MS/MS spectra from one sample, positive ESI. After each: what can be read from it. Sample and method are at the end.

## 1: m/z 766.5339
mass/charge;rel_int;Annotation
146.9820;0.94;C2H5NaO4P+
184.0736;0.19;
465.2378;0.06;C23H39NaO6P+
561.4888;0.51;C36H65O4+
583.4709;1.00;
707.4638;0.34;C38H69NaO8P+ (C3H9N lost)
766.5344;0.12;precursor
Result: Ion C41H78NNaO8P+, likely [M+Na]+ of C41H78NO8P; structure open. Class: Glycerophospholipids. Confidence 0.99. RT 1073 s.

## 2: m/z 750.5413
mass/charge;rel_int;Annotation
91.0540;0.09;C7H7+
93.0696;0.08;C7H9+
95.0854;0.10;C7H11+
105.0698;0.08;C8H9+
107.0855;0.07;C8H11+
119.0856;0.12;C9H11+
121.1012;0.09;C9H13+
129.0547;0.06;C6H9O3+
131.0856;0.07;C10H11+
133.1014;0.10;C10H13+
184.0733;0.06;C5H15NO4P+
203.1797;0.11;C15H23+
266.2845;0.11;C18H36N+
292.3002;0.11;C20H38N+
361.2739;0.53;C23H37O3+
364.2613;0.18;C18H39NO4P+
387.2895;1.00;C25H39O3+
390.2769;0.19;C20H41NO4P+
Result: Composition C43H77NO7P+; not identified further. Class: Glycerophospholipids. Confidence 1.00. RT 1211 s.

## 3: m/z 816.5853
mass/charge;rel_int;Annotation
97.1011;0.08;C7H13+
111.1169;0.05;C8H15+
146.9821;0.49;C2H5NaO4P+
611.5414;0.28;C41H71O3+
633.5226;0.80;
757.5152;1.00;C43H75NaO7P+ (C3H9N lost)
816.5906;0.08;precursor
Result: Ion C46H84NNaO7P+, likely [M+Na]+ of C46H84NO7P; structure open. Class: Glycerophospholipids. Confidence 0.95. RT 1201 s.

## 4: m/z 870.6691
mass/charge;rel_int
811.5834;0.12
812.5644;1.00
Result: Not annotated. RT 1277 s.

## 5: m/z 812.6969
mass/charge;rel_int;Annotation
184.0732;0.33;
252.2686;0.10;C17H34N+
264.2685;1.00;C18H34N+
282.2792;0.13;C18H36NO+
Result: Head-group and chain ions give hexosylceramide: HexCer 18:1;O2/24:0, C48H93NO8, [M+H]+. RT 1463 s.

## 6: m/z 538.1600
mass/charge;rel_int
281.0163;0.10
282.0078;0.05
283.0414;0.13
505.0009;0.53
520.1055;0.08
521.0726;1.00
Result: Unassigned. RT 1105 s.

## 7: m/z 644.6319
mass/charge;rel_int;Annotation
266.2848;0.13;C18H36N+
278.2843;1.00;C19H36N+
296.2950;0.21;C19H38NO+
Result: Ion C43H82NO2+, likely [M+H-H2O]+ of C43H83NO3; structure open. Class: Sphingolipids. Confidence 1.00. RT 1477 s.

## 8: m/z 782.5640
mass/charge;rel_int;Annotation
146.9819;1.00;C2H5NaO4P+
184.0735;0.12;
467.2542;0.06;C23H41NaO6P+
577.5193;0.57;
599.5013;0.84;
723.4949;0.32;C39H73NaO8P+ (C3H9N lost)
782.5677;0.13;precursor
Result: Lipid PC 34:1 (C42H82NO8P, [M+Na]+); chains and positions are not fixed. Confidence 0.97. RT 1221 s.

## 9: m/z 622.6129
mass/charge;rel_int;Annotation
236.2377;0.11;C16H30N+
252.2691;0.09;C17H34N+
264.2686;1.00;C18H34N+
282.2795;0.31;C18H36NO+
300.2892;0.26;C18H38NO2+
Result: Fragments are those of a ceramide. Mass fits Cer 18:1;O2/22:0, C40H79NO3, as [M+H]+. RT 1466 s.

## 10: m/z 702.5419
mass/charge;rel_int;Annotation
266.2844;0.06;C18H36N+
313.2738;0.17;C19H37O3+
339.2895;1.00;C21H39O3+
364.2611;0.14;C18H39NO4P+
Result: Ion C39H77NO7P+, likely [M+H]+ of C39H76NO7P; structure open. Class: Glycerophospholipids. Confidence 0.99. RT 1303 s.

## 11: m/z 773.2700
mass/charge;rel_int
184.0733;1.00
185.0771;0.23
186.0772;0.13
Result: No annotation. RT 1109 s.

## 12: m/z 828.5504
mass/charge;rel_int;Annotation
146.9819;0.34;C2H5NaO4P+
513.2383;0.04;C27H39NaO6P+
623.5046;0.20;C41H67O4+
645.4861;1.00;
646.4910;0.04;
769.4795;0.17;C43H71NaO8P+ (C3H9N lost)
Result: Ion C46H80NNaO8P+, likely [M+Na]+ of C46H80NO8P; structure open. Class: Glycerophospholipids. Confidence 0.98. RT 1086 s.

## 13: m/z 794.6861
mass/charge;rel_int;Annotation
252.2689;0.12;C17H34N+
264.2688;1.00;C18H34N+
282.2795;0.11;C18H36NO+
616.6403;0.05;C42H82NO+
Result: Ion C48H92NO7+, likely [M+H-H2O]+ of C48H93NO8; structure open. Confidence 0.99. RT 1463 s.

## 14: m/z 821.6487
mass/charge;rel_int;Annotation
146.9820;0.10;C2H5NaO4P+
638.5849;1.00;
762.5775;0.42;C43H82NNaO6P+ (C3H9N lost)
821.6513;0.04;precursor
Result: Ion C46H91N2NaO6P+, likely [M+Na]+ of C46H91N2O6P; structure open. Class: Sphingolipids. Confidence 0.99. RT 1367 s.

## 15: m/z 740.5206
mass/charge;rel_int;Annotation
91.0539;0.08;C7H7+
93.0696;0.05;C7H9+
95.0853;0.14;C7H11+
105.0698;0.08;C8H9+
109.1011;0.09;C8H13+
117.0698;0.04;C9H9+
119.0855;0.13;C9H11+
121.1011;0.05;C9H13+
123.1167;0.05;C9H15+
131.0855;0.05;C10H11+
133.1013;0.09;C10H13+
184.0736;0.05;
203.1795;0.16;C15H23+
239.2369;0.10;C16H31O+
313.2736;0.95;C19H37O3+
330.2791;0.10;C22H36NO+
367.2841;0.08;C22H39O4+
599.5032;1.00;C39H67O4+
Result: Fragments are those of a phosphatidylethanolamine. Mass fits PE 36:4, C41H74NO8P, as [M+H]+. Sum composition; the individual chains are not resolved. RT 1146 s.

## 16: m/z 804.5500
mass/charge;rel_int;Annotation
146.9818;0.53;C2H5NaO4P+
465.2377;0.05;C23H39NaO6P+
599.5035;0.28;
621.4859;1.00;
745.4789;0.45;C41H71NaO8P+ (C3H9N lost)
804.5519;0.23;precursor
Result: Ion C44H80NNaO8P+, likely [M+Na]+ of C44H80NO8P; structure open. Class: Glycerophospholipids. Confidence 0.95. RT 1051 s.

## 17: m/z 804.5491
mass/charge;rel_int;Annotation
146.9819;0.40;C2H5NaO4P+
313.2738;0.07;C19H37O3+
489.2381;0.05;C25H39NaO6P+
599.5035;0.17;
621.4860;1.00;
745.4791;0.20;C41H71NaO8P+ (C3H9N lost)
804.5526;0.05;precursor
Result: Ion C44H80NNaO8P+, likely [M+Na]+ of C44H80NO8P; structure open. Class: Glycerophospholipids. Confidence 0.95. RT 1118 s.

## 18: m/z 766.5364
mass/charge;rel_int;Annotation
91.0540;0.07;C7H7+
93.0697;0.05;C7H9+
95.0853;0.10;C7H11+
105.0698;0.05;C8H9+
107.0854;0.04;C8H11+
109.1011;0.07;C8H13+
119.0855;0.08;C9H11+
121.1012;0.09;C9H13+
133.1013;0.07;C10H13+
135.1170;0.06;C10H15+
184.0734;0.81;C5H15NO4P+
203.1797;0.12;C15H23+
247.2423;0.04;C18H31+
265.2527;0.11;C18H33O+
330.2795;0.08;C22H36NO+
339.2896;0.68;C21H39O3+
393.3010;0.05;C24H41O4+
625.5192;1.00;C41H69O4+
Result: Composition C43H77NO8P+; not identified further. Confidence 1.00. RT 1157 s.

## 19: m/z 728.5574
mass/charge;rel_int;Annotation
95.0853;0.06;C7H11+
294.3156;0.11;C20H40N+
337.2740;1.00;C21H37O3+
392.2923;0.16;C20H43NO4P+
Result: Composition C41H79NO7P+; not identified further. Class: Glycerophospholipids. Confidence 1.00. RT 1322 s.

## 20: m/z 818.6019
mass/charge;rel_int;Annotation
146.9818;0.37;C2H5NaO4P+
613.5563;0.22;C41H73O3+
635.5379;0.64;
759.5297;1.00;C43H77NaO7P+ (C3H9N lost)
818.6042;0.08;precursor
Result: Ion C46H86NNaO7P+, likely [M+Na]+ of C46H86NO7P; structure open. Class: Glycerophospholipids. Confidence 0.99. RT 1301 s.

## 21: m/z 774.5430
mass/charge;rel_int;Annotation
91.0539;0.10;C7H7+
93.0696;0.09;C7H9+
95.0853;0.07;C7H11+
105.0697;0.07;C8H9+
107.0854;0.07;C8H11+
117.0699;0.05;C9H9+
119.0856;0.09;C9H11+
121.1011;0.05;C9H13+
131.0856;0.08;C10H11+
133.1013;0.06;C10H13+
145.1013;0.05;C11H13+
184.0734;0.91;C5H15NO4P+
185.0770;0.15;
292.3000;0.16;C20H38N+
385.2738;1.00;C25H37O3+
390.2768;0.24;C20H41NO4P+
Result: Composition C45H77NO7P+; not identified further. Class: Glycerophospholipids. Confidence 0.99. RT 1185 s.

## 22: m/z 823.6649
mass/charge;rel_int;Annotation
146.9820;0.10;C2H5NaO4P+
640.6015;1.00;
764.5936;0.48;C43H84NNaO6P+ (C3H9N lost)
823.6679;0.04;precursor
Result: Ion C46H93N2NaO6P+, likely [M+Na]+ of C46H93N2O6P; structure open. Class: Sphingolipids. Confidence 0.92. RT 1430 s.

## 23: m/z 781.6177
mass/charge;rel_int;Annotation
146.9819;0.11;C2H5NaO4P+
598.5538;1.00;
722.5472;0.48;C40H78NNaO6P+ (C3H9N lost)
781.6213;0.04;precursor
Result: Ion C43H87N2NaO6P+, likely [M+Na]+ of C43H87N2O6P; structure open. Confidence 0.95. RT 1323 s.

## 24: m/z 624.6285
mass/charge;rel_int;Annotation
256.2636;0.06;C16H34NO+
266.2845;0.15;C18H36N+
284.2949;0.31;C18H38NO+
302.3056;0.07;C18H40NO2+
340.3578;0.15;C22H46NO+
588.6086;0.07;C40H78NO+ (2 H2O lost)
606.6187;1.00;C40H80NO2+ (H2O lost)
Result: Cer 40:0;O2, C40H81NO3, [M+H]+ (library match). Only the total of carbons and double bonds is known. RT 1488 s.

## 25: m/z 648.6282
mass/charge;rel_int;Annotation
128.9415;0.07;
161.9121;0.08;
209.0818;0.09;
231.1610;0.06;
248.1613;0.08;
252.2687;0.12;C17H34N+
264.2687;1.00;C18H34N+
282.2792;0.30;C18H36NO+
300.2894;0.21;C18H38NO2+
318.7316;0.07;
501.0630;0.07;
527.5371;0.07;
549.5089;0.07;
575.6465;0.07;
589.0327;0.07;
619.2815;0.06;
630.6167;0.17;C42H80NO2+ (H2O lost)
648.6312;0.27;precursor
Result: Level 3: Cer 18:1;O2/24:1 | C42H81NO3 | [M+H]+. RT 1462 s.

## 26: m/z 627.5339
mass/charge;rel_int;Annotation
91.0540;0.22;C7H7+
93.0696;0.13;C7H9+
95.0853;0.35;C7H11+
97.1010;0.09;C7H13+
105.0697;0.17;C8H9+
107.0856;0.08;C8H11+
109.1010;0.20;C8H13+
117.0699;0.07;C9H9+
119.0856;0.28;C9H11+
121.1012;0.11;C9H13+
123.1170;0.11;C9H15+
131.0855;0.08;C10H11+
133.1012;0.19;C10H13+
147.1171;0.10;C11H15+
203.1797;0.23;C15H23+
341.3049;1.00;C21H41O3+
395.3153;0.10;C24H43O4+
627.5346;0.48;precursor
Result: Ion C41H71O4+, likely [M+H-H2O]+ of C41H72O5; structure open. Class: Glycerolipids. Confidence 0.95. RT 1261 s.

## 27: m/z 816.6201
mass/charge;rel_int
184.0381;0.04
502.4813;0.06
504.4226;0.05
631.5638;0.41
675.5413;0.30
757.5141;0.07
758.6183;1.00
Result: Unknown. RT 1144 s.

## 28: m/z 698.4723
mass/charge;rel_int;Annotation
120.9662;0.51;
145.9979;0.05;C2H6NNaO3P+
164.0085;0.88;C2H8NNaO4P+
209.1904;0.04;C14H25O+
385.1756;0.09;C17H31NaO6P+
429.2376;0.05;C20H39NaO6P+
535.4725;1.00;C34H63O4+
557.4545;0.83;C34H62NaO4+
655.4319;0.18;C34H65NaO8P+ (C2H5N lost)
Result: Ion C36H70NNaO8P+, likely [M+Na]+ of C36H70NO8P; structure open. Class: Glycerophospholipids. Confidence 0.99. RT 1079 s.

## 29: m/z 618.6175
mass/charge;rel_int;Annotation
250.2532;0.04;C17H32N+
252.2688;0.07;C17H34N+
264.2688;0.57;C18H34N+
266.2845;0.12;C18H36N+
278.2842;1.00;C19H36N+
282.2793;0.10;C18H36NO+
296.2949;0.20;C19H38NO+
Result: Fragments are those of a ceramide. Mass fits Cer 41:1;O2, C41H81NO3, as [M+H-H2O]+. RT 1482 s.

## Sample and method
Organism: Homo sapiens
MS platform: LTQ Velos ETD
Method: LC-MS/MS lipidomics, positive mode
Clinical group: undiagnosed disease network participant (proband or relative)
Material: blood plasma
Title: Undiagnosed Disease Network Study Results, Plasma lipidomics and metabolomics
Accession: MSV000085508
